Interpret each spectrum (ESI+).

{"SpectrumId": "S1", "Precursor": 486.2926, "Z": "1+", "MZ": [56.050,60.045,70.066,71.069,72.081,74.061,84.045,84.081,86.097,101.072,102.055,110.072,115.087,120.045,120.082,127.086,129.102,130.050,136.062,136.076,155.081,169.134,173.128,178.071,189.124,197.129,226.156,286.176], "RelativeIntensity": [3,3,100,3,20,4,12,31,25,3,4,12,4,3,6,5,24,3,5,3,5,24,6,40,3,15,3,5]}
Ion C22H40N5O7+, likely [M+H]+ of C22H39N5O7; structure open. Class: Polypeptides.
Fragment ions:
197.129: C10H17N2O2+
178.071: C6H12NO5+
169.134: C9H17N2O+
136.062: C5H6N5+
129.102: C6H13N2O+
127.086: C6H11N2O+
120.082: C8H10N+
110.072: C5H8N3+
102.055: C4H8NO2+
86.097: C5H12N+
84.081: C5H10N+
84.045: C4H6NO+
72.081: C4H10N+
70.066: C4H8N+
Structure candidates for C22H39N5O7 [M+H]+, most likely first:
CCC(C)C(NC(=O)C(CCCCN)NC(=O)C(CCC(=O)O)NC(=O)C1CCCN1)C(=O)O (in silico): 0.07
CC(C)CC(NC(=O)C(CCCCN)NC(=O)C(CCC(=O)O)NC(=O)C1CCCN1)C(=O)O (in silico): 0.05
not listed: 0.88

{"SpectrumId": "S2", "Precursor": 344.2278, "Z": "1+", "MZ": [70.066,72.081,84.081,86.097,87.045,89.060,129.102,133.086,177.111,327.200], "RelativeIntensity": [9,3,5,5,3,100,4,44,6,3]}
C14H30O8, seen as [M+NH4]+; assigned to heptaethylene glycol, OCCOCCOCCOCCOCCOCCOCCO. Class: Organooxygen compounds.
Fragment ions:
133.086: C6H13O3+ from *CCOCCOCCO
89.060: C4H9O2+ from *CCOCCO
Structure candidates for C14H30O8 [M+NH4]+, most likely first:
heptaethylene glycol, OCCOCCOCCOCCOCCOCCOCCO: 0.94
not listed: 0.06

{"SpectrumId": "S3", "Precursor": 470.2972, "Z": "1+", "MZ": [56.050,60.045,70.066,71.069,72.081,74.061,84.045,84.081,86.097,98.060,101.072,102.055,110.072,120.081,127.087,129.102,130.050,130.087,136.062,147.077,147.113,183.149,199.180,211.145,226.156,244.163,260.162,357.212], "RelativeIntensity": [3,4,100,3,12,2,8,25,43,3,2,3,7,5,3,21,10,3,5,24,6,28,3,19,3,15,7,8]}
Ion C22H40N5O6+, likely [M+H]+ of C22H39N5O6; structure open. Class: Polypeptides.
Fragment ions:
260.162: C11H22N3O4+
211.145: C11H19N2O2+
147.113: C6H15N2O2+
147.077: C5H11N2O3+
136.062: C5H6N5+
130.050: C5H8NO3+
120.081: C8H10N+
110.072: C5H8N3+
86.097: C5H12N+
84.081: C5H10N+
84.045: C4H6NO+
72.081: C4H10N+
70.066: C4H8N+

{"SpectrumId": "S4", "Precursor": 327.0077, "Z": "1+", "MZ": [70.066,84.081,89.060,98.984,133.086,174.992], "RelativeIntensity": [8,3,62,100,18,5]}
The ion is C9H19Cl3O4P+. Class: Organic phosphoric acids and derivatives.
Structure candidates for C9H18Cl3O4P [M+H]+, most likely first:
Tris(1-chloro-2-propyl)phosphate, CC(CCl)OP(=O)(OC(C)CCl)OC(C)CCl: 0.28
bis(1-chloropropan-2-yl) 2-chloropropyl phosphate, CC(Cl)COP(=O)(OC(C)CCl)OC(C)CCl: 0.05
Tris(2-chloropropyl) phosphate, CC(Cl)COP(=O)(OCC(C)Cl)OCC(C)Cl: 0.04
not listed: 0.63

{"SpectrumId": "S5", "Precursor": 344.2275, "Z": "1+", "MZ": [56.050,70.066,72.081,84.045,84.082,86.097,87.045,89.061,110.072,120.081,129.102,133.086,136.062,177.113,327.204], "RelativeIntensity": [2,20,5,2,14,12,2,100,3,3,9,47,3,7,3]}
The ion is C14H34NO8+. Class: Organooxygen compounds.
Fragment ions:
177.113: C8H17O4+
133.086: C6H13O3+
89.061: C4H9O2+

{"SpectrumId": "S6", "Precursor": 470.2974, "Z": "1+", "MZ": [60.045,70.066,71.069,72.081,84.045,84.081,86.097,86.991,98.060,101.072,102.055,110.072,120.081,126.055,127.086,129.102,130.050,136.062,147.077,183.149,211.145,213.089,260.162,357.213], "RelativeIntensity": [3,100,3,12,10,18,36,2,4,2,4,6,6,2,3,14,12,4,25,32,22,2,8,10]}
Ion C22H40N5O6+, likely [M+H]+ of C22H39N5O6; structure open. Class: Polypeptides.
Fragment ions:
260.162: C11H22N3O4+
211.145: C11H19N2O2+
147.077: C5H11N2O3+
130.050: C5H8NO3+
129.102: C6H13N2O+
120.081: C8H10N+
110.072: C5H8N3+
86.097: C5H12N+
84.081: C5H10N+
84.045: C4H6NO+
72.081: C4H10N+
70.066: C4H8N+

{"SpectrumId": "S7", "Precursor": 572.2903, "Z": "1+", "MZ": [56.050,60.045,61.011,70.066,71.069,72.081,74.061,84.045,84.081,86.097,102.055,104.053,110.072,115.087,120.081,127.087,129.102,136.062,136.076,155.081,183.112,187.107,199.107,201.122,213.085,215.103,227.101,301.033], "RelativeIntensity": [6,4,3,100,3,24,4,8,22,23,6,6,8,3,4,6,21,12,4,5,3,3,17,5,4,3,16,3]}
The ion is C25H42N5O10+. Class: Polypeptides.
Fragment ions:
199.107: C7H13N5O2+•
136.062: C5H6N5+
129.102: C6H13N2O+
127.087: C6H11N2O+
120.081: C8H10N+
110.072: C5H8N3+
102.055: C4H8NO2+
86.097: C5H12N+
84.081: C5H10N+
84.045: C4H6NO+
72.081: C4H10N+
70.066: C4H8N+
56.050: C3H6N+

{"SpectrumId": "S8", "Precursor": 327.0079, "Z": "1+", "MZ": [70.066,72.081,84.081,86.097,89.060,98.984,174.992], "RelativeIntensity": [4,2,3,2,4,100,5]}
The ion is C9H19Cl3O4P+. Class: Organic phosphoric acids and derivatives.
Structure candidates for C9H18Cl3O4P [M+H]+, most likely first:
Tris(1-chloro-2-propyl)phosphate, CC(CCl)OP(=O)(OC(C)CCl)OC(C)CCl: 0.28
bis(1-chloropropan-2-yl) 2-chloropropyl phosphate, CC(Cl)COP(=O)(OC(C)CCl)OC(C)CCl: 0.05
Tris(2-chloropropyl) phosphate, CC(Cl)COP(=O)(OCC(C)Cl)OCC(C)Cl: 0.04
not listed: 0.63

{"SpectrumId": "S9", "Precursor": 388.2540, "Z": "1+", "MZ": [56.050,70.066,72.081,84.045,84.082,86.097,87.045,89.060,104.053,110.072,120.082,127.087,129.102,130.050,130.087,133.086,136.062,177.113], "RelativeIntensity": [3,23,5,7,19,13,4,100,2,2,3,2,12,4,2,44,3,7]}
The ion is C16H38NO9+. Class: Organooxygen compounds.
Fragment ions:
177.113: C8H17O4+
133.086: C6H13O3+
89.060: C4H9O2+
87.045: C4H7O2+

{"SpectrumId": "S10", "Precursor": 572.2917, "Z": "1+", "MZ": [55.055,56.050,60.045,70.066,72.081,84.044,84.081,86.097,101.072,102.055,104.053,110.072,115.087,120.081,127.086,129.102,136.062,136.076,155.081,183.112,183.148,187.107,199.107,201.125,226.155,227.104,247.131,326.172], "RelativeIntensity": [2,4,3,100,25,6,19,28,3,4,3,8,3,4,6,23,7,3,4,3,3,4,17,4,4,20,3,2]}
The ion is C25H42N5O10+. Class: Polypeptides.
Fragment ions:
227.104: C10H15N2O4+
199.107: C7H13N5O2+•
136.062: C5H6N5+
127.086: C6H11N2O+
120.081: C8H10N+
110.072: C5H8N3+
86.097: C5H12N+
84.081: C5H10N+
84.044: C4H6NO+
72.081: C4H10N+
70.066: C4H8N+

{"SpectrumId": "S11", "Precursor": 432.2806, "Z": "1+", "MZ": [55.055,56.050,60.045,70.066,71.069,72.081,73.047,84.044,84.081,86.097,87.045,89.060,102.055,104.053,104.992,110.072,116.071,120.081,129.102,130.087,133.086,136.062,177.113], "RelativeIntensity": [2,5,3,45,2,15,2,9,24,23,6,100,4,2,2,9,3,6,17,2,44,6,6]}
The ion is C18H42NO10+. Class: Organooxygen compounds.
Fragment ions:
177.113: C8H17O4+
133.086: C6H13O3+
89.060: C4H9O2+
87.045: C4H7O2+

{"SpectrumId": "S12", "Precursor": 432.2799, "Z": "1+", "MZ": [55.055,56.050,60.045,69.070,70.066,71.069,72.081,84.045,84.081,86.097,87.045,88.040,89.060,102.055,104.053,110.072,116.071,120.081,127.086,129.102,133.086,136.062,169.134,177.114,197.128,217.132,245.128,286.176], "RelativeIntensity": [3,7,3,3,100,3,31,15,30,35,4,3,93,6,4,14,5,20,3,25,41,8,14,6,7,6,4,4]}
The ion is C18H42NO10+. Class: Organooxygen compounds.
Fragment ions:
177.114: C8H17O4+
133.086: C6H13O3+
89.060: C4H9O2+
87.045: C4H7O2+

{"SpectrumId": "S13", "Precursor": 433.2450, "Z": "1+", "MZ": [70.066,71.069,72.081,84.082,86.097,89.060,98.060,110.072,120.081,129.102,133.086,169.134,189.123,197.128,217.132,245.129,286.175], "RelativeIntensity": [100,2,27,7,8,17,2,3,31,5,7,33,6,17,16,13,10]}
Ion C22H33N4O5+, likely [M+H]+ of C22H32N4O5; structure open. Class: Polypeptides.
Fragment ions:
245.129: C14H17N2O2+
189.123: C8H17N2O3+
169.134: C9H17N2O+
120.081: C8H10N+
86.097: C5H12N+
84.082: C5H10N+
72.081: C4H10N+
70.066: C4H8N+
Structure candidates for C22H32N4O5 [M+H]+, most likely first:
CC(NC(=O)C(NC(=O)C1CCCN1C(=O)C(N)Cc1ccccc1)C(C)C)C(=O)O (in silico): 0.22
not listed: 0.78

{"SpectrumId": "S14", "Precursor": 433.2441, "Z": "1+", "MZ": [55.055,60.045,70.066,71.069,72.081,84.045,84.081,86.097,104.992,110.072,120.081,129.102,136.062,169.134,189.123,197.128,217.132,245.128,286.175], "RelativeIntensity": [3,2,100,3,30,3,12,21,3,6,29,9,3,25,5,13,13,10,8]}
Ion C22H33N4O5+, likely [M+H]+ of C22H32N4O5; structure open. Class: Polypeptides.
Fragment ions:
245.128: C14H17N2O2+
189.123: C8H17N2O3+
169.134: C9H17N2O+
120.081: C8H10N+
110.072: C5H8N3+
86.097: C5H12N+
84.081: C5H10N+
72.081: C4H10N+
70.066: C4H8N+
Structure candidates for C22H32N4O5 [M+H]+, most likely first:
CC(NC(=O)C(NC(=O)C1CCCN1C(=O)C(N)Cc1ccccc1)C(C)C)C(=O)O (in silico): 0.22
not listed: 0.78

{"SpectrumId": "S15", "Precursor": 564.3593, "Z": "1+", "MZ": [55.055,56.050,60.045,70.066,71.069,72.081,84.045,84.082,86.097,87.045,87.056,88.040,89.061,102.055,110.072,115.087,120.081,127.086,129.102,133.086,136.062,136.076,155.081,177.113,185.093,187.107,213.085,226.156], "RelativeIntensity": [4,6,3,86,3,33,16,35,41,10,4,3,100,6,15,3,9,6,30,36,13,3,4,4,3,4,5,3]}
The ion is C24H54NO13+. Class: Organooxygen compounds.
Fragment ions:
177.113: C8H17O4+
133.086: C6H13O3+
89.061: C4H9O2+
87.045: C4H7O2+
55.055: C4H7+

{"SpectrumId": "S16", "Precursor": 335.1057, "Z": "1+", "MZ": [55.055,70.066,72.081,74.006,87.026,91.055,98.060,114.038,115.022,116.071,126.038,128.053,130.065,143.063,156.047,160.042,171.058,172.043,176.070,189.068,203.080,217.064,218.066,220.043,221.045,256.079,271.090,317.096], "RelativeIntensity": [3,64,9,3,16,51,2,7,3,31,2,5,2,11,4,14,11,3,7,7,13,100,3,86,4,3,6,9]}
C16H18N2O4S, seen as [M+H]+. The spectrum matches Penicillin G, C(C(=O)NC1C(=O)N2C1SC(C)(C)C2C(=O)O)c1ccccc1 (MSI level 2). (Organic acids and derivatives / Carboxylic acids and derivatives).
Fragment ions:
220.043: C11H10NO2S+
172.043: C7H10NO2S+
171.058: C7H11N2OS+
156.047: C7H10NOS+
130.065: C9H8N+
128.053: C6H10NS+
126.038: C6H8NS+
116.071: C5H10NO2+
115.022: C5H7OS+
114.038: C5H8NS+
98.060: C5H8NO+
91.055: C7H7+ benzyl/tropylium
87.026: C4H7S+
74.006: C2H4NS+
72.081: C4H10N+ valine immonium
70.066: C4H8N+
55.055: C4H7+

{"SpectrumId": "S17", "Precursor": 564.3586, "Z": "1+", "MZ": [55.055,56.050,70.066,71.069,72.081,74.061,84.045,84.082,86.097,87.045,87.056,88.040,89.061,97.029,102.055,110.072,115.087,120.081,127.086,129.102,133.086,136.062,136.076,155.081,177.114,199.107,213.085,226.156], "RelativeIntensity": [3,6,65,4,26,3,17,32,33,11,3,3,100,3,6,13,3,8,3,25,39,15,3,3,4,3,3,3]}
The ion is C24H54NO13+. Class: Organooxygen compounds.
Fragment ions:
177.114: C8H17O4+
133.086: C6H13O3+
89.061: C4H9O2+
87.045: C4H7O2+

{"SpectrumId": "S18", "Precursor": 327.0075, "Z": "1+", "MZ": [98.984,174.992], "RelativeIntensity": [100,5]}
The ion is C9H19Cl3O4P+. Class: Organic phosphoric acids and derivatives.
Structure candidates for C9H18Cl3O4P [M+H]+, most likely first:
Tris(1-chloro-2-propyl)phosphate, CC(CCl)OP(=O)(OC(C)CCl)OC(C)CCl: 0.28
bis(1-chloropropan-2-yl) 2-chloropropyl phosphate, CC(Cl)COP(=O)(OC(C)CCl)OC(C)CCl: 0.05
Tris(2-chloropropyl) phosphate, CC(Cl)COP(=O)(OCC(C)Cl)OCC(C)Cl: 0.04
not listed: 0.63

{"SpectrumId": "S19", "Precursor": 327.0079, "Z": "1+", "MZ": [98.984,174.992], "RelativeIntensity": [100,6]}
The ion is C9H19Cl3O4P+. Class: Organic phosphoric acids and derivatives.
Structure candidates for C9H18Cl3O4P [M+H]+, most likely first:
Tris(1-chloro-2-propyl)phosphate, CC(CCl)OP(=O)(OC(C)CCl)OC(C)CCl: 0.28
bis(1-chloropropan-2-yl) 2-chloropropyl phosphate, CC(Cl)COP(=O)(OC(C)CCl)OC(C)CCl: 0.05
Tris(2-chloropropyl) phosphate, CC(Cl)COP(=O)(OCC(C)Cl)OCC(C)Cl: 0.04
not listed: 0.63

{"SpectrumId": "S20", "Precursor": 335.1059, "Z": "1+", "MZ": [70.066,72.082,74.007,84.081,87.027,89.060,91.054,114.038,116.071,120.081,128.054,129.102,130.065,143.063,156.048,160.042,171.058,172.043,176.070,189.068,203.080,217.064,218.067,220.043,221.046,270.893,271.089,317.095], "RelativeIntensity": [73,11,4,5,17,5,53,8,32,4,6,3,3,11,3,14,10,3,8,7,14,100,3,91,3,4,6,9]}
Level 2: Penicillin G | C16H18N2O4S | [M+H]+ | CC1(C)SC2C(NC(=O)Cc3ccccc3)C(=O)N2C1C(=O)O. Class: Carboxylic acids and derivatives. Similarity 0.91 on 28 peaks.
Fragment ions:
220.043: C11H10NO2S+
172.043: C7H10NO2S+
171.058: C7H11N2OS+
156.048: C7H10NOS+
128.054: C6H10NS+
116.071: C5H10NO2+
114.038: C5H8NS+
91.054: C7H7+ benzyl/tropylium
87.027: C4H7S+
74.007: C2H4NS+
72.082: C4H10N+ valine immonium
70.066: C4H8N+

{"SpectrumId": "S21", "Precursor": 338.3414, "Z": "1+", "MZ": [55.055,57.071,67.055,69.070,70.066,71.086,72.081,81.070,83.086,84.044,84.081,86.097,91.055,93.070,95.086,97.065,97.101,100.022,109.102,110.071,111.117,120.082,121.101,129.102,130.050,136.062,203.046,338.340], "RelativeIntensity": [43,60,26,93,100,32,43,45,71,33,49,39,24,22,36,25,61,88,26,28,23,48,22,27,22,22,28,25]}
Lipid FA 22:1 amide (C22H43NO, [M+H]+); chains and positions are not fixed.
Fragment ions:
338.340: precursor
121.101: C9H13+
111.117: C8H15+
109.102: C8H13+
97.101: C7H13+
97.065: C6H9O+
95.086: C7H11+
93.070: C7H9+
91.055: C7H7+
86.097: C5H12N+
84.081: C5H10N+
84.044: C4H6NO+
83.086: C6H11+
81.070: C6H9+
72.081: C4H10N+
71.086: C5H11+
70.066: C4H8N+
69.070: C5H9+
67.055: C5H7+
57.071: C4H9+
55.055: C4H7+

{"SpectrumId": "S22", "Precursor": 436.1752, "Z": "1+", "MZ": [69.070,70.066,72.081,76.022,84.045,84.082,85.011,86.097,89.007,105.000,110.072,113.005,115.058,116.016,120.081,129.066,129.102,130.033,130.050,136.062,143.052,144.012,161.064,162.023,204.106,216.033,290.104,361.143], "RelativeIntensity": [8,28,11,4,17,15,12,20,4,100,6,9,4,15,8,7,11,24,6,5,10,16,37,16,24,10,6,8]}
Ion C17H30N3O8S+, likely [M+H]+ of C17H29N3O8S; structure open. Class: Carboxylic acids and derivatives.
Fragment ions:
290.104: C15H16NO5+
216.033: C8H10NO4S+
204.106: C9H18NO2S+
162.023: C5H8NO3S+
161.064: C7H13O2S+
144.012: C5H6NO2S+
130.050: C5H8NO3+
130.033: C5H8NOS+
129.066: C5H9N2O2+
120.081: C8H10N+
116.016: C4H6NOS+
115.058: C6H11S+
113.005: C5H5OS+
110.072: C5H8N3+
105.000: C3H5O2S+
89.007: C3H5OS+
86.097: C5H12N+
85.011: C4H5S+
84.082: C5H10N+
84.045: C4H6NO+
76.022: C2H6NS+
72.081: C4H10N+
70.066: C4H8N+
69.070: C5H9+
Structure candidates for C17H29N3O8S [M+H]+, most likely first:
CCCCOC(=O)CCSCC(NC(=O)CCC(N)C(=O)O)C(=O)NCC(=O)O (in silico): 0.22
not listed: 0.78

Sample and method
Species named by the depositors: Rattus norvegicus
MS platform: Thermo Q Exactive HF-X Orbitrap
Method: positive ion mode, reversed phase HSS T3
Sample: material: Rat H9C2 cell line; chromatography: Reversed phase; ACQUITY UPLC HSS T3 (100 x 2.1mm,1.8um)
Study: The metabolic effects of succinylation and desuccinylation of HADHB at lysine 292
